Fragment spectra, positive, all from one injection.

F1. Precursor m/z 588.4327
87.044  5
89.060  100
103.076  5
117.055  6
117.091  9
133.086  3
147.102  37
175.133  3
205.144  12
Likely formula C28H58O11 ([M+NH4]+, ion C28H62NO11+). Class: Organooxygen compounds. Observed at 7.9 min.
Fragment ions: 205.144 = C10H21O4+ | 147.102 = C7H15O3+ | 117.091 = C6H13O2+ | 117.055 = C5H9O3+ | 103.076 = C5H11O2+ | 89.060 = C4H9O2+ | 87.044 = C4H7O2+
Chance of each structure for C28H58O11 [M+NH4]+: CC(CO)OCC(C)OCC(C)OCC(C)OCC(C)OCC(C)OCC(C)OCC(C)OCCOCCO (in silico): 0.19 | CC(O)COC(C)COC(C)COC(C)COC(C)COC(C)COC(C)COC(C)COCCOCCO (in silico): 0.03 | other: 0.78

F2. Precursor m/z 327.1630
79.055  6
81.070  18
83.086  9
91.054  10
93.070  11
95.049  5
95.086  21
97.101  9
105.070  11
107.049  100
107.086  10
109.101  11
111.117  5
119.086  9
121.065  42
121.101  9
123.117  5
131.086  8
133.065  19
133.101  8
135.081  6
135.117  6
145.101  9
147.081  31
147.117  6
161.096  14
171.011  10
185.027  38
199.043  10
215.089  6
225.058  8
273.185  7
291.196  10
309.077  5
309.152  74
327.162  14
Tentative composition C17H27O4S+. Observed at 7.6 min.
Fragment ions: 327.162 = C17H27O4S+ precursor | 309.152 = C17H25O3S+ loss of H2O | 225.058 = C11H13O3S+ loss of C6H14O | 215.089 = C14H15S+ loss of C3H12O4 | 199.043 = C9H11O3S+ loss of C8H16O | 185.027 = C8H9O3S+ loss of C9H18O | 171.011 = C7H7O3S+ loss of C10H20O | 161.096 = C11H13O+ loss of C6H14O3S | 147.117 = C11H15+ loss of C6H12O4S | 147.081 = C10H11O+ loss of C7H16O3S | 145.101 = C11H13+ loss of C6H14O4S | 135.117 = C10H15+ loss of C7H12O4S | 135.081 = C9H11O+ loss of C8H16O3S | 133.065 = C9H9O+ loss of C8H18O3S | 131.086 = C10H11+ loss of C7H16O4S | 123.117 = C9H15+ | 121.101 = C9H13+ | 121.065 = C8H9O+ | 119.086 = C9H11+ | 111.117 = C8H15+ | 109.101 = C8H13+ | 107.086 = C8H11+ | 107.049 = C7H7O+ | 105.070 = C8H9+ | 97.101 = C7H13+ | 95.086 = C7H11+ | 95.049 = C6H7O+ | 93.070 = C7H9+ | 91.054 = C7H7+ | 83.086 = C6H11+ | 81.070 = C6H9+ | 79.055 = C6H7+

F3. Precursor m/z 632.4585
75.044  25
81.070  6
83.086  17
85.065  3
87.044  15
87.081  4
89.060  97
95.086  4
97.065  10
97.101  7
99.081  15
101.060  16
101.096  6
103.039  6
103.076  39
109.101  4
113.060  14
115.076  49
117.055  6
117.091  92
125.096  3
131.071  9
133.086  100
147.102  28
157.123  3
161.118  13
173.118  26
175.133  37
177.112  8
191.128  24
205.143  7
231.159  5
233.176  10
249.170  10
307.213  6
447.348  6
Likely formula C30H62O12 ([M+NH4]+, ion C30H66NO12+). Observed at 7.8 min.
Fragment ions: 249.170 = C12H25O5+ | 233.176 = C12H25O4+ | 231.159 = C12H23O4+ | 205.143 = C10H21O4+ | 191.128 = C9H19O4+ | 177.112 = C8H17O4+ | 175.133 = C9H19O3+ | 173.118 = C9H17O3+ | 161.118 = C8H17O3+ | 147.102 = C7H15O3+ | 131.071 = C6H11O3+ | 117.091 = C6H13O2+ | 117.055 = C5H9O3+ | 115.076 = C6H11O2+ | 113.060 = C6H9O2+ | 109.101 = C8H13+ | 103.076 = C5H11O2+ | 103.039 = C4H7O3+ | 101.096 = C6H13O+ | 101.060 = C5H9O2+ | 99.081 = C6H11O+ | 97.101 = C7H13+ | 97.065 = C6H9O+ | 95.086 = C7H11+ | 89.060 = C4H9O2+ | 87.044 = C4H7O2+ | 83.086 = C6H11+ | 81.070 = C6H9+ | 75.044 = C3H7O2+

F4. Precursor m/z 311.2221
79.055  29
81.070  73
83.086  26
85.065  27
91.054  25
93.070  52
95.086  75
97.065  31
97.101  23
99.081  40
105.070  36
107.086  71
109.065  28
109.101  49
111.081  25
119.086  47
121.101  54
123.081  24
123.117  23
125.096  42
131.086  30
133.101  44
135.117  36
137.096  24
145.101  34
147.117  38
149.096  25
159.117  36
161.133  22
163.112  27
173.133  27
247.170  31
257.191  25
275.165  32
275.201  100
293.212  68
The ion is C18H31O4+. Class: Fatty Acyls. Observed at 7.9 min.
Fragment ions: 293.212 = C18H29O3+ loss of H2O | 275.201 = C18H27O2+ loss of 2 H2O | 257.191 = C18H25O+ loss of 3 H2O | 247.170 = C16H23O2+ loss of C2H8O2 | 163.112 = C11H15O+ loss of C7H16O3 | 161.133 = C12H17+ loss of C6H14O4 | 159.117 = C12H15+ loss of C6H16O4 | 149.096 = C10H13O+ loss of C8H18O3 | 147.117 = C11H15+ loss of C7H16O4 | 145.101 = C11H13+ loss of C7H18O4 | 137.096 = C9H13O+ loss of C9H18O3 | 135.117 = C10H15+ loss of C8H16O4 | 131.086 = C10H11+ loss of C8H20O4 | 125.096 = C8H13O+ loss of C10H18O3 | 123.117 = C9H15+ loss of C9H16O4 | 123.081 = C8H11O+ loss of C10H20O3 | 121.101 = C9H13+ loss of C9H18O4 | 119.086 = C9H11+ loss of C9H20O4 | 111.081 = C7H11O+ | 109.101 = C8H13+ | 109.065 = C7H9O+ | 107.086 = C8H11+ | 105.070 = C8H9+ | 99.081 = C6H11O+ | 97.101 = C7H13+ | 97.065 = C6H9O+ | 95.086 = C7H11+ | 93.070 = C7H9+ | 91.054 = C7H7+ | 85.065 = C5H9O+ | 83.086 = C6H11+ | 81.070 = C6H9+ | 79.055 = C6H7+

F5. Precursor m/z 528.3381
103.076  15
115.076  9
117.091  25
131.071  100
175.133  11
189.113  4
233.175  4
Likely formula C24H46O11 ([M+NH4]+, ion C24H50NO11+). Observed at 7.8 min.
Fragment ions: 189.113 = C9H17O4+ | 175.133 = C9H19O3+ | 131.071 = C6H11O3+ | 117.091 = C6H13O2+ | 115.076 = C6H11O2+ | 103.076 = C5H11O2+

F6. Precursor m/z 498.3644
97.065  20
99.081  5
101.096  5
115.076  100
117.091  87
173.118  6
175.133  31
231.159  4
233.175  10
Likely formula C24H48O9 ([M+NH4]+, ion C24H52NO9+). Observed at 8.0 min.
Fragment ions: 233.175 = C12H25O4+ | 231.159 = C12H23O4+ | 175.133 = C9H19O3+ | 173.118 = C9H17O3+ | 117.091 = C6H13O2+ | 115.076 = C6H11O2+ | 101.096 = C6H13O+ | 99.081 = C6H11O+ | 97.065 = C6H9O+

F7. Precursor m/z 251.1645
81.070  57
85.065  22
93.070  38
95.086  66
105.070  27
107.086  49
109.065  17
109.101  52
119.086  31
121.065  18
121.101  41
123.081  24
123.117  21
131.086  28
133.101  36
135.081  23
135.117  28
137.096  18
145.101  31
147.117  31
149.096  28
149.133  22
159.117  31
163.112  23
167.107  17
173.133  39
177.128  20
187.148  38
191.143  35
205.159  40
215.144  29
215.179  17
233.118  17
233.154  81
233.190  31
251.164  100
The ion is C15H23O3+. Observed at 7.7 min.
Fragment ions: 251.164 = C15H23O3+ precursor | 233.154 = C15H21O2+ loss of H2O | 215.144 = C15H19O+ loss of 2 H2O | 205.159 = C14H21O+ loss of CH2O2 | 191.143 = C13H19O+ loss of C2H4O2 | 187.148 = C14H19+ loss of CH2O2 + H2O | 177.128 = C12H17O+ loss of C3H6O2 | 173.133 = C13H17+ loss of C2H6O3 | 167.107 = C10H15O2+ loss of C5H8O | 163.112 = C11H15O+ loss of C4H8O2 | 159.117 = C12H15+ loss of C3H8O3 | 149.133 = C11H17+ loss of C4H6O3 | 149.096 = C10H13O+ loss of C5H10O2 | 147.117 = C11H15+ loss of C4H8O3 | 145.101 = C11H13+ loss of C4H10O3 | 137.096 = C9H13O+ loss of C6H10O2 | 135.117 = C10H15+ loss of C5H8O3 | 135.081 = C9H11O+ loss of C6H12O2 | 131.086 = C10H11+ loss of C5H12O3 | 123.117 = C9H15+ loss of C6H8O3 | 123.081 = C8H11O+ loss of C7H12O2 | 121.101 = C9H13+ loss of C6H10O3 | 121.065 = C8H9O+ loss of C7H14O2 | 119.086 = C9H11+ loss of C6H12O3 | 109.101 = C8H13+ loss of C7H10O3 | 109.065 = C7H9O+ loss of C8H14O2 | 107.086 = C8H11+ loss of C7H12O3 | 105.070 = C8H9+ loss of C7H14O3 | 95.086 = C7H11+ loss of C8H12O3 | 93.070 = C7H9+ loss of C8H14O3 | 85.065 = C5H9O+ loss of C10H14O2 | 81.070 = C6H9+ loss of C9H14O3

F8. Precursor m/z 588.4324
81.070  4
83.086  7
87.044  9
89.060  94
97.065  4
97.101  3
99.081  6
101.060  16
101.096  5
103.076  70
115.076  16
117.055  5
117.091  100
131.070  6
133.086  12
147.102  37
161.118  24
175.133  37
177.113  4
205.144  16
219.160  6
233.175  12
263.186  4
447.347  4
Likely formula C28H58O11 ([M+NH4]+, ion C28H62NO11+). Class: Organooxygen compounds. Observed at 7.8 min.
Fragment ions: 233.175 = C12H25O4+ | 219.160 = C11H23O4+ | 205.144 = C10H21O4+ | 175.133 = C9H19O3+ | 161.118 = C8H17O3+ | 147.102 = C7H15O3+ | 131.070 = C6H11O3+ | 117.091 = C6H13O2+ | 117.055 = C5H9O3+ | 115.076 = C6H11O2+ | 103.076 = C5H11O2+ | 101.096 = C6H13O+ | 101.060 = C5H9O2+ | 99.081 = C6H11O+ | 89.060 = C4H9O2+ | 87.044 = C4H7O2+ | 83.086 = C6H11+

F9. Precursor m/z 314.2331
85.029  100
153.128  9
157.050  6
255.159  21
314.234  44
Level 3: CAR 10:1 | C17H31NO4 | [M+H]+. The chain is known only by its carbons and double bonds. Observed at 7.9 min.
Fragment ions: 314.234 = C17H32NO4+ precursor | 255.159 = C14H23O4+ loss of C3H9N | 157.050 = C7H9O4+ loss of C10H23N | 153.128 = C10H17O+ loss of C7H15NO3 | 85.029 = C4H5O2+

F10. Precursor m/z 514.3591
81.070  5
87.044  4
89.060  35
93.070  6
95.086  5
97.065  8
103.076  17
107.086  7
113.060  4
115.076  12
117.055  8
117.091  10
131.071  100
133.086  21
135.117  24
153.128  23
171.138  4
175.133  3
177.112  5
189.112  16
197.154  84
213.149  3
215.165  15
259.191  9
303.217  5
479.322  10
Likely formula C24H48O10 ([M+NH4]+, ion C24H52NO10+). Observed at 7.5 min.
Fragment ions: 479.322 = C24H47O9+ loss of H2O + NH3 | 259.191 = C14H27O4+ | 215.165 = C12H23O3+ | 197.154 = C12H21O2+ | 189.112 = C9H17O4+ | 177.112 = C8H17O4+ | 171.138 = C10H19O2+ | 153.128 = C10H17O+ | 135.117 = C10H15+ | 131.071 = C6H11O3+ | 117.091 = C6H13O2+ | 117.055 = C5H9O3+ | 115.076 = C6H11O2+ | 107.086 = C8H11+ | 103.076 = C5H11O2+ | 97.065 = C6H9O+ | 95.086 = C7H11+ | 93.070 = C7H9+ | 89.060 = C4H9O2+ | 81.070 = C6H9+

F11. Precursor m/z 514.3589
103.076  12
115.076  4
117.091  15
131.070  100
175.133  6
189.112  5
Likely formula C24H48O10 ([M+NH4]+, ion C24H52NO10+). Class: Organooxygen compounds. Observed at 7.8 min.
Fragment ions: 189.112 = C9H17O4+ | 175.133 = C9H19O3+ | 131.070 = C6H11O3+ | 117.091 = C6H13O2+ | 103.076 = C5H11O2+
Chance of each structure for C24H48O10 [M+NH4]+: CC(O)COC(C)COC(C)COC(C)COC(C)COC(C)COC(C)COC(C)C(=O)O (in silico): 0.13 | CC(O)COC(C)COC(C)COC(C)COC(C)COC(C)COC(C)COCCC(=O)O: 0.10 | CC(O)COC(C)COC(C)COC(C)C(=O)OC(C)COC(C)COC(C)COC(C)CO: 0.04 | other: 0.73

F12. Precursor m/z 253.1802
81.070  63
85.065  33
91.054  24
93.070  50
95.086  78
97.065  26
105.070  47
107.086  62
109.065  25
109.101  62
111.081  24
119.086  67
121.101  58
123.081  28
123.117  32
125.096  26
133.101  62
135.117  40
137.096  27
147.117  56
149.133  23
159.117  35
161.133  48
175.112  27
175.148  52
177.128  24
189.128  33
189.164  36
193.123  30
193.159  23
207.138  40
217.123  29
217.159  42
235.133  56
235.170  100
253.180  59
The ion is C15H25O3+. Observed at 7.7 min.
Fragment ions: 253.180 = C15H25O3+ precursor | 235.170 = C15H23O2+ loss of H2O | 217.159 = C15H21O+ loss of 2 H2O | 207.138 = C13H19O2+ loss of C2H6O | 193.159 = C13H21O+ loss of C2H4O2 | 193.123 = C12H17O2+ loss of C3H8O | 189.164 = C14H21+ loss of CH2O2 + H2O | 189.128 = C13H17O+ loss of C2H8O2 | 177.128 = C12H17O+ loss of C3H8O2 | 175.148 = C13H19+ loss of C2H6O3 | 175.112 = C12H15O+ loss of C3H10O2 | 161.133 = C12H17+ loss of C3H8O3 | 159.117 = C12H15+ loss of C3H10O3 | 149.133 = C11H17+ loss of C4H8O3 | 147.117 = C11H15+ loss of C4H10O3 | 137.096 = C9H13O+ loss of C6H12O2 | 135.117 = C10H15+ loss of C5H10O3 | 125.096 = C8H13O+ loss of C7H12O2 | 123.117 = C9H15+ loss of C6H10O3 | 123.081 = C8H11O+ loss of C7H14O2 | 121.101 = C9H13+ loss of C6H12O3 | 119.086 = C9H11+ loss of C6H14O3 | 111.081 = C7H11O+ loss of C8H14O2 | 109.101 = C8H13+ loss of C7H12O3 | 109.065 = C7H9O+ loss of C8H16O2 | 107.086 = C8H11+ loss of C7H14O3 | 105.070 = C8H9+ loss of C7H16O3 | 97.065 = C6H9O+ loss of C9H16O2 | 95.086 = C7H11+ loss of C8H14O3 | 93.070 = C7H9+ loss of C8H16O3 | 91.054 = C7H7+ loss of C8H18O3 | 85.065 = C5H9O+ loss of C10H16O2 | 81.070 = C6H9+ loss of C9H16O3

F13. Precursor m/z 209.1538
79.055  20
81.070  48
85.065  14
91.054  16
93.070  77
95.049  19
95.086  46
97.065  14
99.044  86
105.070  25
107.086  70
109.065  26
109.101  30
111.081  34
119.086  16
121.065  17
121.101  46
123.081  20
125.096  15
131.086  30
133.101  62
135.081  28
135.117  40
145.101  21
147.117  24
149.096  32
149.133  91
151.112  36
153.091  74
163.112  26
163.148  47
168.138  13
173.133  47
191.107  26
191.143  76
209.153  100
The ion is C13H21O2+. Observed at 7.7 min.
Fragment ions: 209.153 = C13H21O2+ precursor | 191.143 = C13H19O+ loss of H2O | 173.133 = C13H17+ loss of 2 H2O | 163.148 = C12H19+ loss of CH2O2 | 163.112 = C11H15O+ loss of C2H6O | 153.091 = C9H13O2+ loss of C4H8 | 151.112 = C10H15O+ loss of C3H6O | 149.133 = C11H17+ loss of C2H4O2 | 149.096 = C10H13O+ loss of C3H8O | 147.117 = C11H15+ loss of C2H6O2 | 145.101 = C11H13+ loss of C2H8O2 | 135.117 = C10H15+ loss of C3H6O2 | 135.081 = C9H11O+ loss of C4H10O | 131.086 = C10H11+ loss of C3H10O2 | 125.096 = C8H13O+ loss of C5H8O | 123.081 = C8H11O+ loss of C5H10O | 121.101 = C9H13+ loss of C4H8O2 | 121.065 = C8H9O+ loss of C5H12O | 119.086 = C9H11+ loss of C4H10O2 | 111.081 = C7H11O+ loss of C6H10O | 109.101 = C8H13+ loss of C5H8O2 | 109.065 = C7H9O+ loss of C6H12O | 107.086 = C8H11+ loss of C5H10O2 | 105.070 = C8H9+ loss of C5H12O2 | 99.044 = C5H7O2+ loss of C8H14 | 97.065 = C6H9O+ loss of C7H12O | 95.086 = C7H11+ loss of C6H10O2 | 95.049 = C6H7O+ loss of C7H14O | 93.070 = C7H9+ loss of C6H12O2 | 91.054 = C7H7+ loss of C6H14O2 | 85.065 = C5H9O+ loss of C8H12O | 81.070 = C6H9+ loss of C7H12O2 | 79.055 = C6H7+ loss of C7H14O2

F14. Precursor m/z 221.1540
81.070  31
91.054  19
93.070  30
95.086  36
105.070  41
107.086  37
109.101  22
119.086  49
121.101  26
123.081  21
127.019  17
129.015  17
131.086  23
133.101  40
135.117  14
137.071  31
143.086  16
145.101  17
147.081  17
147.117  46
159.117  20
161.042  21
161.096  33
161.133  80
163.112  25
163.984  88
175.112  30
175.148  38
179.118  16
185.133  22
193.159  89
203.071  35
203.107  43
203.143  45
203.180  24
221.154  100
The ion is C14H21O2+. Observed at 7.5 min.
Fragment ions: 221.154 = C14H21O2+ precursor | 203.143 = C14H19O+ loss of H2O | 193.159 = C13H21O+ loss of CO | 185.133 = C14H17+ loss of 2 H2O | 175.148 = C13H19+ loss of CH2O2 | 175.112 = C12H15O+ loss of C2H6O | 163.112 = C11H15O+ loss of C3H6O | 161.133 = C12H17+ loss of C2H4O2 | 161.096 = C11H13O+ loss of C3H8O | 159.117 = C12H15+ loss of C2H6O2 | 147.117 = C11H15+ loss of C3H6O2 | 147.081 = C10H11O+ loss of C4H10O | 145.101 = C11H13+ loss of C3H8O2 | 143.086 = C11H11+ loss of C3H10O2 | 135.117 = C10H15+ loss of C4H6O2 | 131.086 = C10H11+ loss of C4H10O2 | 123.081 = C8H11O+ loss of C6H10O | 121.101 = C9H13+ loss of C5H8O2 | 119.086 = C9H11+ loss of C5H10O2 | 109.101 = C8H13+ loss of C6H8O2 | 107.086 = C8H11+ loss of C6H10O2 | 105.070 = C8H9+ loss of C6H12O2 | 95.086 = C7H11+ loss of C7H10O2 | 93.070 = C7H9+ loss of C7H12O2 | 91.054 = C7H7+ loss of C7H14O2 | 81.070 = C6H9+ loss of C8H12O2

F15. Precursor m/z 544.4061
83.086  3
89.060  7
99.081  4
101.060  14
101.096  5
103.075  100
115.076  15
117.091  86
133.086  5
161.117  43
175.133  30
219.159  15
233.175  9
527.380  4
Likely formula C26H54O10 ([M+NH4]+, ion C26H58NO10+). Observed at 7.7 min.
Fragment ions: 527.380 = C26H55O10+ loss of NH3 | 233.175 = C12H25O4+ | 219.159 = C11H23O4+ | 175.133 = C9H19O3+ | 161.117 = C8H17O3+ | 117.091 = C6H13O2+ | 115.076 = C6H11O2+ | 103.075 = C5H11O2+ | 101.096 = C6H13O+ | 101.060 = C5H9O2+ | 99.081 = C6H11O+ | 89.060 = C4H9O2+
Chance of each structure for C26H54O10 [M+NH4]+: CC(O)COC(C)COC(C)COC(C)COC(C)COC(C)COC(C)COC(C)COCCO (in silico): 0.15 | CCOCC(O)COC(C)COC(C)COC(C)COC(C)COC(C)COC(C)COC(C)CO: 0.05 | CC(CO)OCC(C)OCC(C)OCC(C)OCC(C)OCC(C)OCC(C)OCC(C)OCCO (in silico): 0.05 | other: 0.75

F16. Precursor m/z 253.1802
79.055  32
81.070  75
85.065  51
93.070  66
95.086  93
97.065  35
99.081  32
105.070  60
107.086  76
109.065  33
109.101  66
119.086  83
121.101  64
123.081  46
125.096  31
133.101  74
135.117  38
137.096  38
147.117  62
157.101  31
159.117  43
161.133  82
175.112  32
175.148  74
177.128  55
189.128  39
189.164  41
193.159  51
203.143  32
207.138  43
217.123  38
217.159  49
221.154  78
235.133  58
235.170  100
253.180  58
The ion is C15H25O3+. Observed at 7.6 min.
Fragment ions: 253.180 = C15H25O3+ precursor | 235.170 = C15H23O2+ loss of H2O | 221.154 = C14H21O2+ loss of CH4O | 217.159 = C15H21O+ loss of 2 H2O | 207.138 = C13H19O2+ loss of C2H6O | 203.143 = C14H19O+ loss of CH6O2 | 193.159 = C13H21O+ loss of C2H4O2 | 189.164 = C14H21+ loss of CH2O2 + H2O | 189.128 = C13H17O+ loss of C2H8O2 | 177.128 = C12H17O+ loss of C3H8O2 | 175.148 = C13H19+ loss of C2H6O3 | 175.112 = C12H15O+ loss of C3H10O2 | 161.133 = C12H17+ loss of C3H8O3 | 159.117 = C12H15+ loss of C3H10O3 | 157.101 = C12H13+ loss of C3H12O3 | 147.117 = C11H15+ loss of C4H10O3 | 137.096 = C9H13O+ loss of C6H12O2 | 135.117 = C10H15+ loss of C5H10O3 | 125.096 = C8H13O+ loss of C7H12O2 | 123.081 = C8H11O+ loss of C7H14O2 | 121.101 = C9H13+ loss of C6H12O3 | 119.086 = C9H11+ loss of C6H14O3 | 109.101 = C8H13+ loss of C7H12O3 | 109.065 = C7H9O+ loss of C8H16O2 | 107.086 = C8H11+ loss of C7H14O3 | 105.070 = C8H9+ loss of C7H16O3 | 99.081 = C6H11O+ loss of C9H14O2 | 97.065 = C6H9O+ loss of C9H16O2 | 95.086 = C7H11+ loss of C8H14O3 | 93.070 = C7H9+ loss of C8H16O3 | 85.065 = C5H9O+ loss of C10H16O2 | 81.070 = C6H9+ loss of C9H16O3 | 79.055 = C6H7+ loss of C9H18O3

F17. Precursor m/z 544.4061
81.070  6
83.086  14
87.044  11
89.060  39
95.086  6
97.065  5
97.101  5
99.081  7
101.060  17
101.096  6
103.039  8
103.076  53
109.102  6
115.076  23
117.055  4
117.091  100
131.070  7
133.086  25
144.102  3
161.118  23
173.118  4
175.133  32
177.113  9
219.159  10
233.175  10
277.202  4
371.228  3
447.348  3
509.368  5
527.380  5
Likely formula C26H54O10 ([M+NH4]+, ion C26H58NO10+). Class: Organooxygen compounds. Observed at 7.6 min.
Fragment ions: 527.380 = C26H55O10+ loss of NH3 | 509.368 = C26H53O9+ loss of H2O + NH3 | 233.175 = C12H25O4+ | 219.159 = C11H23O4+ | 177.113 = C8H17O4+ | 175.133 = C9H19O3+ | 161.118 = C8H17O3+ | 131.070 = C6H11O3+ | 117.091 = C6H13O2+ | 115.076 = C6H11O2+ | 109.102 = C8H13+ | 103.076 = C5H11O2+ | 103.039 = C4H7O3+ | 101.096 = C6H13O+ | 101.060 = C5H9O2+ | 99.081 = C6H11O+ | 97.101 = C7H13+ | 97.065 = C6H9O+ | 95.086 = C7H11+ | 89.060 = C4H9O2+ | 87.044 = C4H7O2+ | 83.086 = C6H11+ | 81.070 = C6H9+
Chance of each structure for C26H54O10 [M+NH4]+: OCCCCCCCCCCOCCOCCOCCOCCOCCOCCOCCOCCO (in silico): 0.10 | CCCCCCCCC(O)COCCOCCOCCOCCOCCOCCOCCOCCO: 0.04 | other: 0.86

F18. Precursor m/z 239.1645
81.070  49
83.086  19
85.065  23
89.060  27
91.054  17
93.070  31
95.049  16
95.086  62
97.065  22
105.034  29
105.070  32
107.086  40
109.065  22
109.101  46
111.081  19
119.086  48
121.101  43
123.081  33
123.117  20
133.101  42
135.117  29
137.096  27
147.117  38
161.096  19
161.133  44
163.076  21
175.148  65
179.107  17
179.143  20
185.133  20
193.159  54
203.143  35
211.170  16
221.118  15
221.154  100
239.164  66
The ion is C14H23O3+. Observed at 7.7 min.
Fragment ions: 239.164 = C14H23O3+ precursor | 221.154 = C14H21O2+ loss of H2O | 211.170 = C13H23O2+ loss of CO | 203.143 = C14H19O+ loss of 2 H2O | 193.159 = C13H21O+ loss of CH2O2 | 185.133 = C14H17+ loss of 3 H2O | 179.143 = C12H19O+ loss of C2H4O2 | 179.107 = C11H15O2+ loss of C3H8O | 175.148 = C13H19+ loss of CH2O2 + H2O | 161.133 = C12H17+ loss of C2H6O3 | 161.096 = C11H13O+ loss of C3H10O2 | 147.117 = C11H15+ loss of C3H8O3 | 137.096 = C9H13O+ loss of C5H10O2 | 135.117 = C10H15+ loss of C4H8O3 | 123.117 = C9H15+ loss of C5H8O3 | 123.081 = C8H11O+ loss of C6H12O2 | 121.101 = C9H13+ loss of C5H10O3 | 119.086 = C9H11+ loss of C5H12O3 | 111.081 = C7H11O+ loss of C7H12O2 | 109.101 = C8H13+ loss of C6H10O3 | 109.065 = C7H9O+ loss of C7H14O2 | 107.086 = C8H11+ loss of C6H12O3 | 105.070 = C8H9+ loss of C6H14O3 | 105.034 = C7H5O+ loss of C7H18O2 | 97.065 = C6H9O+ loss of C8H14O2 | 95.086 = C7H11+ loss of C7H12O3 | 95.049 = C6H7O+ loss of C8H16O2 | 93.070 = C7H9+ loss of C7H14O3 | 91.054 = C7H7+ loss of C7H16O3 | 85.065 = C5H9O+ loss of C9H14O2 | 83.086 = C6H11+ loss of C8H12O3 | 81.070 = C6H9+ loss of C8H14O3

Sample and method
Source given for the study: environmental samples
Instrument: Q Exactive
Sample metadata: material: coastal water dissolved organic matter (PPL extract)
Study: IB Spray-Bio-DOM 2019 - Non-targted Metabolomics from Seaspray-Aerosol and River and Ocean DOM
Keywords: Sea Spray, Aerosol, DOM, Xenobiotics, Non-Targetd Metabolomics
